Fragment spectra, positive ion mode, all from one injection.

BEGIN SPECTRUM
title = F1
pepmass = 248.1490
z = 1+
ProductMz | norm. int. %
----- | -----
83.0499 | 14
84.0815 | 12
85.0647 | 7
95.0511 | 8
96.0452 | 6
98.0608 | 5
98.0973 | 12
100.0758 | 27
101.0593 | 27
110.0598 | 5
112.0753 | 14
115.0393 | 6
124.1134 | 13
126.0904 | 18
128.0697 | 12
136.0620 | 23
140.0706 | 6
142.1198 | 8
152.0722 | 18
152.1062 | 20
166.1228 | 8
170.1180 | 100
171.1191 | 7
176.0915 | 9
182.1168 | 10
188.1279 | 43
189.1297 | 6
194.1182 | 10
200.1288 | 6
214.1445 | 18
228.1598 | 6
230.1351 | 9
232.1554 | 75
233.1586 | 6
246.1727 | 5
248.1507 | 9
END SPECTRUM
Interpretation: Likely formula C11H21NO5 ([M+H]+, ion C11H22NO5+). Eluted at 0.5 min.
Fragment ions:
  83.0499 = C5H7O+
  84.0815 = C5H10N+
  85.0647 = C5H9O+
  96.0452 = C5H6NO+
  98.0608 = C5H8NO+
  98.0973 = C6H12N+
  100.0758 = C5H10NO+
  101.0593 = C5H9O2+
  110.0598 = C6H8NO+
  112.0753 = C6H10NO+
  115.0393 = C5H7O3+
  126.0904 = C7H12NO+
  128.0697 = C6H10NO2+
  152.1062 = C9H14NO+ loss of C2H8O4
  166.1228 = C10H16NO+ loss of CH6O4
  170.1180 = C9H16NO2+ loss of C2H6O3
  176.0915 = C7H14NO4+ loss of C4H8O
  182.1168 = C10H16NO2+ loss of CH6O3
  188.1279 = C9H18NO3+ loss of C2H4O2
  194.1182 = C11H16NO2+ loss of 3 H2O
  200.1288 = C10H18NO3+ loss of CH4O2
  248.1507 = precursor

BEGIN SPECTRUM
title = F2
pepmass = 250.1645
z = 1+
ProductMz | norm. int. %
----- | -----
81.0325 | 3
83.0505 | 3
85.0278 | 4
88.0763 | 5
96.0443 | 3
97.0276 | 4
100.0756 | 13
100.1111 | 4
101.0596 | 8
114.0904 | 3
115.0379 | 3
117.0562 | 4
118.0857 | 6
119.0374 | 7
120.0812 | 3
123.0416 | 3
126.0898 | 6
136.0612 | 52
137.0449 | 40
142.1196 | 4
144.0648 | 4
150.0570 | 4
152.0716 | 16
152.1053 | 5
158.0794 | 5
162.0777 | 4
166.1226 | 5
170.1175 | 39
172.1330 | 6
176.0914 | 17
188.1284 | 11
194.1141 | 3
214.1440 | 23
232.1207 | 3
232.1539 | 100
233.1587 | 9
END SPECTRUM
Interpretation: Likely formula C11H23NO5 ([M+H]+, ion C11H24NO5+). Eluted at 0.5 min.
Fragment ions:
  88.0763 = C4H10NO+
  97.0276 = C5H5O2+
  100.0756 = C5H10NO+
  101.0596 = C5H9O2+
  118.0857 = C5H12NO2+
  136.0612 = C4H10NO4+
  137.0449 = C4H9O5+
  152.0716 = C8H10NO2+ loss of C3H14O3
  166.1226 = C10H16NO+ loss of CH8O4
  170.1175 = C9H16NO2+ loss of C2H8O3
  172.1330 = C9H18NO2+ loss of C2H6O3
  176.0914 = C7H14NO4+ loss of C4H10O
  188.1284 = C9H18NO3+ loss of C2H6O2
  214.1440 = C11H20NO3+ loss of 2 H2O
  232.1539 = C11H22NO4+ loss of H2O
Chance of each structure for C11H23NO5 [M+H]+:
  3,4,5,6-tetrahydroxy-2-(pentylamino)hexanal, CCCCCNC(C=O)C(O)C(O)C(O)CO 30%
  CC(C)CCNC(C=O)C(O)C(O)C(O)CO (in silico) 7%
  other 63%

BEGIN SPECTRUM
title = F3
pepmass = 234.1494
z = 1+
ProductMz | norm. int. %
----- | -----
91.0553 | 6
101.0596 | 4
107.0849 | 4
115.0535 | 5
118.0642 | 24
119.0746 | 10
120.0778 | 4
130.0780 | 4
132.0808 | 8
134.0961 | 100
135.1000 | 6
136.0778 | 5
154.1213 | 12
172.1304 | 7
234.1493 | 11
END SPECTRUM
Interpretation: The ion is C14H20NO2+. Eluted at 2.6 min.
Fragment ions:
  91.0553 = C7H7+
  101.0596 = C5H9O2+
  107.0849 = C8H11+
  115.0535 = C9H7+
  118.0642 = C8H8N+
  132.0808 = C9H10N+
  134.0961 = C9H12N+
  154.1213 = C9H16NO+ loss of C5H4O
  234.1493 = precursor

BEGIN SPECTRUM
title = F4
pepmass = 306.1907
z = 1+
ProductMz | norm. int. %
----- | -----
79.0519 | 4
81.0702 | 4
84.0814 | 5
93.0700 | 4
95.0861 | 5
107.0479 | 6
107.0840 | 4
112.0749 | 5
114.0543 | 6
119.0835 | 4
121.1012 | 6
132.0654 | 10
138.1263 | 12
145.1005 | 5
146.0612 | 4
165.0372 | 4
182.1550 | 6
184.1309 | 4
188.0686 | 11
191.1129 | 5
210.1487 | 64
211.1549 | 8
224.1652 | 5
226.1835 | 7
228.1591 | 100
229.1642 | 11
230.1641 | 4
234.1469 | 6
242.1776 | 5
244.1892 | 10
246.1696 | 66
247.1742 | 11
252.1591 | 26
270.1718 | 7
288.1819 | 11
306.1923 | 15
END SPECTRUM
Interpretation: Likely formula C14H27NO6 ([M+H]+, ion C14H28NO6+). Eluted at 2.7 min.
Fragment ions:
  84.0814 = C5H10N+
  93.0700 = C7H9+
  95.0861 = C7H11+
  107.0479 = C7H7O+
  112.0749 = C6H10NO+
  114.0543 = C5H8NO2+
  121.1012 = C9H13+
  132.0654 = C5H10NO3+
  138.1263 = C9H16N+
  145.1005 = C11H13+
  146.0612 = C9H8NO+
  182.1550 = C11H20NO+
  210.1487 = C12H20NO2+ loss of C2H8O4
  224.1652 = C13H22NO2+ loss of CH6O4
  228.1591 = C12H22NO3+ loss of C2H6O3
  234.1469 = C14H20NO2+ loss of H8O4
  244.1892 = C13H26NO3+ loss of CH2O3
  246.1696 = C12H24NO4+ loss of C2H4O2
  252.1591 = C14H22NO3+ loss of 3 H2O
  270.1718 = C14H24NO4+ loss of 2 H2O
  288.1819 = C14H26NO5+ loss of H2O
  306.1923 = precursor

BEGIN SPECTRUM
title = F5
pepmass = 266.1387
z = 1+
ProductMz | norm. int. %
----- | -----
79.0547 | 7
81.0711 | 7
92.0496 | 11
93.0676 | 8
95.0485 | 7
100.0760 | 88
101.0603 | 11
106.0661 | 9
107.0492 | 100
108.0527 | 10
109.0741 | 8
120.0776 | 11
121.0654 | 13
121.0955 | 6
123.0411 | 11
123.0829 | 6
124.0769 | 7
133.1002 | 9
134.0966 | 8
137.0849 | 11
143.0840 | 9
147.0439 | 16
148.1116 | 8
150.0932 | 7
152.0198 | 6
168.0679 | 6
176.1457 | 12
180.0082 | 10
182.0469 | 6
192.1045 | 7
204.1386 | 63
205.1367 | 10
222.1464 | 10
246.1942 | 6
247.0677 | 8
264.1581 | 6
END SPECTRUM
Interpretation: The ion is C14H20NO4+. Eluted at 2.9 min.
Fragment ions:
  79.0547 = C6H7+
  81.0711 = C6H9+
  92.0496 = C6H6N+
  95.0485 = C6H7O+
  100.0760 = C5H10NO+
  101.0603 = C5H9O2+
  106.0661 = C7H8N+
  107.0492 = C7H7O+
  121.0654 = C8H9O+
  124.0769 = C7H10NO+
  133.1002 = C10H13+
  134.0966 = C9H12N+
  147.0439 = C9H7O2+
  148.1116 = C10H14N+
  204.1386 = C13H18NO+ loss of CH2O3

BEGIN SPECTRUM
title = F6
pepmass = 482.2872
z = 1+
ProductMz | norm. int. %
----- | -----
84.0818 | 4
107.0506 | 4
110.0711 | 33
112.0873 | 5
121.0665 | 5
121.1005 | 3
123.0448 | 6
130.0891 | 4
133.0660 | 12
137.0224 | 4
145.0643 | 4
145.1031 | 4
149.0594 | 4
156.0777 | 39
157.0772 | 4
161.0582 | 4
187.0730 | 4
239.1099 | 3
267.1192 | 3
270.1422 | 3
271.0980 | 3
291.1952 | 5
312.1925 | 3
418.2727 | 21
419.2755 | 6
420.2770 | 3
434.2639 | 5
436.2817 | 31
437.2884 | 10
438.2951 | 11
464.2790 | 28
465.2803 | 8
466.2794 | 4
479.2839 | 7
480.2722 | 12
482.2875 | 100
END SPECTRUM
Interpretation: The ion is C24H40N3O7+. Eluted at 3.7 min.
Fragment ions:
  84.0818 = C5H10N+
  110.0711 = C5H8N3+
  112.0873 = C5H10N3+
  121.1005 = C9H13+
  123.0448 = C7H7O2+
  133.0660 = C9H9O+
  137.0224 = C7H5O3+
  145.0643 = C10H9O+
  149.0594 = C9H9O2+
  157.0772 = C10H9N2+
  267.1192 = C9H19N2O7+
  291.1952 = C18H27O3+
  312.1925 = C15H26N3O4+
  418.2727 = C23H36N3O4+ loss of CH2O2 + H2O
  434.2639 = C23H36N3O5+ loss of CH4O2
  436.2817 = C23H38N3O5+ loss of CH2O2
  438.2951 = C23H40N3O5+ loss of CO2
  464.2790 = C24H38N3O6+ loss of H2O
  482.2875 = precursor

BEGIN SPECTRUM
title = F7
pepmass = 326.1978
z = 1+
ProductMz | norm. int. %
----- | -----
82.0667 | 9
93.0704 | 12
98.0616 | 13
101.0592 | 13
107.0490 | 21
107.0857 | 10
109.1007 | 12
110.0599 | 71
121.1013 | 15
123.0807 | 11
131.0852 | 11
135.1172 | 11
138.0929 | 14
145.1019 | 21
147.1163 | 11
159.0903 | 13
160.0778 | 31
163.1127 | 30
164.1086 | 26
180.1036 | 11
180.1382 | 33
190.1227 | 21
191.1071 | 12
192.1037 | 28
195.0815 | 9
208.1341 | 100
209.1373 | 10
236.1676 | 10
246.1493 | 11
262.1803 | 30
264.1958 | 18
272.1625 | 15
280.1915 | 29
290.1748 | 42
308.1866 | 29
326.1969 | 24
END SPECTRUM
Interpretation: The ion is C17H28NO5+. Eluted at 3.8 min.
Fragment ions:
  93.0704 = C7H9+
  101.0592 = C5H9O2+
  107.0490 = C7H7O+
  107.0857 = C8H11+
  109.1007 = C8H13+
  110.0599 = C6H8NO+
  121.1013 = C9H13+
  123.0807 = C8H11O+
  131.0852 = C10H11+
  135.1172 = C10H15+
  145.1019 = C11H13+
  147.1163 = C11H15+
  163.1127 = C11H15O+
  180.1382 = C11H18NO+
  190.1227 = C12H16NO+
  191.1071 = C12H15O2+
  195.0815 = C14H11O+
  208.1341 = C12H18NO2+
  246.1493 = C15H20NO2+ loss of C2H8O3
  262.1803 = C16H24NO2+ loss of CH2O2 + H2O
  264.1958 = C16H26NO2+ loss of CH2O3
  272.1625 = C17H22NO2+ loss of 3 H2O
  280.1915 = C16H26NO3+ loss of CH2O2
  290.1748 = C17H24NO3+ loss of 2 H2O
  308.1866 = C17H26NO4+ loss of H2O
  326.1969 = precursor

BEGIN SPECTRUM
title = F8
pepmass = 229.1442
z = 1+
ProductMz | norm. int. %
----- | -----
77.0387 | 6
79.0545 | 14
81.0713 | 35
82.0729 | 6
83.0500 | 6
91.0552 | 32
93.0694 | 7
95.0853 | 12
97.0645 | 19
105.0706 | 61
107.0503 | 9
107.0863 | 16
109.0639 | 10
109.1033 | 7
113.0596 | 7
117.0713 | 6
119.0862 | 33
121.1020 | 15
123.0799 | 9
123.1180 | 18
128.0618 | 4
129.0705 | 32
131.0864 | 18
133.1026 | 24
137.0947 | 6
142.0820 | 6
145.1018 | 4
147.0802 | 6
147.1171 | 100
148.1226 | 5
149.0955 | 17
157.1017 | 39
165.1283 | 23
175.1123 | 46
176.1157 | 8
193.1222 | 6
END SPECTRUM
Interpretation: [M+H]+ of C12H20O4. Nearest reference: FA 12:2;O2; the fit is partial. Eluted at 4.3 min.
Fragment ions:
  79.0545 = C6H7+
  83.0500 = C5H7O+
  91.0552 = C7H7+
  93.0694 = C7H9+
  95.0853 = C7H11+
  97.0645 = C6H9O+
  105.0706 = C8H9+
  107.0863 = C8H11+
  109.0639 = C7H9O+
  113.0596 = C6H9O2+
  119.0862 = C9H11+
  121.1020 = C9H13+
  123.0799 = C8H11O+
  123.1180 = C9H15+
  129.0705 = C10H9+
  147.1171 = C11H15+ loss of CH6O4
  157.1017 = C12H13+ loss of H8O4
  165.1283 = C11H17O+ loss of CH2O2 + H2O
  175.1123 = C12H15O+ loss of 3 H2O
  193.1222 = C12H17O2+ loss of 2 H2O

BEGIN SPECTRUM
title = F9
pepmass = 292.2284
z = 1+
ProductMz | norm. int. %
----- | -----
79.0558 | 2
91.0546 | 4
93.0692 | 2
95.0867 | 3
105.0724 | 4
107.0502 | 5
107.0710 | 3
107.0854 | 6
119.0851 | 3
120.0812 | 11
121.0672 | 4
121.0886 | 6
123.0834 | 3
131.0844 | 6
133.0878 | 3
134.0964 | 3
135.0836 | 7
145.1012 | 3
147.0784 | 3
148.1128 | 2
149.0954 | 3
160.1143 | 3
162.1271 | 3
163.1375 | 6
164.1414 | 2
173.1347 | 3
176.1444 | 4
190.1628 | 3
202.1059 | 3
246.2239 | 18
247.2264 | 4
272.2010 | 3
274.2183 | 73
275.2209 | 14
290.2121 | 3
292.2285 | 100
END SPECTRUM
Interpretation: Likely formula C18H29NO2 ([M+H]+, ion C18H30NO2+). Eluted at 4.3 min.
Fragment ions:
  91.0546 = C7H7+
  95.0867 = C7H11+
  107.0502 = C7H7O+
  107.0854 = C8H11+
  120.0812 = C8H10N+
  131.0844 = C10H11+
  134.0964 = C9H12N+
  145.1012 = C11H13+
  149.0954 = C10H13O+
  176.1444 = C12H18N+
  274.2183 = C18H28NO+ loss of H2O
  292.2285 = precursor

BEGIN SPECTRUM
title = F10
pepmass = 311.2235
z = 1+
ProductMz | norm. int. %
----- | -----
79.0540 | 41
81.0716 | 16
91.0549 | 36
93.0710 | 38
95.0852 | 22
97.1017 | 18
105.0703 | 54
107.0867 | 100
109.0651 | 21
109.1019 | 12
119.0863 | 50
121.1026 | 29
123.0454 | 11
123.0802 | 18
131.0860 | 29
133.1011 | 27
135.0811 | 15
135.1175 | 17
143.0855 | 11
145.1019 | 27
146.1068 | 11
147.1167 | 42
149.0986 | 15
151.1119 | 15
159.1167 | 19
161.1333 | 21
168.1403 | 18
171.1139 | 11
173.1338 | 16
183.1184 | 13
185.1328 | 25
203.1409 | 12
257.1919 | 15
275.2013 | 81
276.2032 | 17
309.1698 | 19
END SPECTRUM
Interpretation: The ion is C18H31O4+. Eluted at 4.6 min.
Fragment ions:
  79.0540 = C6H7+
  91.0549 = C7H7+
  93.0710 = C7H9+
  95.0852 = C7H11+
  97.1017 = C7H13+
  105.0703 = C8H9+
  107.0867 = C8H11+
  109.0651 = C7H9O+
  109.1019 = C8H13+
  119.0863 = C9H11+
  123.0802 = C8H11O+
  131.0860 = C10H11+
  133.1011 = C10H13+
  135.0811 = C9H11O+
  135.1175 = C10H15+
  143.0855 = C11H11+
  145.1019 = C11H13+
  147.1167 = C11H15+
  151.1119 = C10H15O+
  159.1167 = C12H15+
  161.1333 = C12H17+
  257.1919 = C18H25O+ loss of 3 H2O
  275.2013 = C18H27O2+ loss of 2 H2O

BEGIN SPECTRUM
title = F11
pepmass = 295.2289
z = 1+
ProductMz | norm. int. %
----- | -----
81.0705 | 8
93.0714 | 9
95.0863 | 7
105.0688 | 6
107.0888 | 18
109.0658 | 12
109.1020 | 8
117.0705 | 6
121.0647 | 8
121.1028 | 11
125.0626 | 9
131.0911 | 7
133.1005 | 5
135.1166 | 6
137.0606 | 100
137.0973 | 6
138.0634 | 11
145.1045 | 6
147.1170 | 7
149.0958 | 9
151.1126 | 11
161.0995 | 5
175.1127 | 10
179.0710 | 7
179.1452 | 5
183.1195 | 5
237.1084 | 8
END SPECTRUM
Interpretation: The ion is C18H31O3+. Eluted at 6.1 min.
Fragment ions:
  81.0705 = C6H9+
  95.0863 = C7H11+
  105.0688 = C8H9+
  109.0658 = C7H9O+
  109.1020 = C8H13+
  117.0705 = C9H9+
  121.0647 = C8H9O+
  133.1005 = C10H13+
  135.1166 = C10H15+
  137.0606 = C8H9O2+
  137.0973 = C9H13O+
  147.1170 = C11H15+
  149.0958 = C10H13O+
  151.1126 = C10H15O+

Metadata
Species: Ceratotherium simum simum
Instrument: maXis
Preparation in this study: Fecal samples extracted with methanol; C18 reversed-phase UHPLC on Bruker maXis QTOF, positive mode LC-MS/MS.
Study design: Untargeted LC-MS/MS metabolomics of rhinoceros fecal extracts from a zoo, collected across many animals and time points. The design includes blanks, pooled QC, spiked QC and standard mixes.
Extract: methanol
Material: feces
Method: C18 UHPLC, Bruker maXis QTOF, positive mode
Dataset: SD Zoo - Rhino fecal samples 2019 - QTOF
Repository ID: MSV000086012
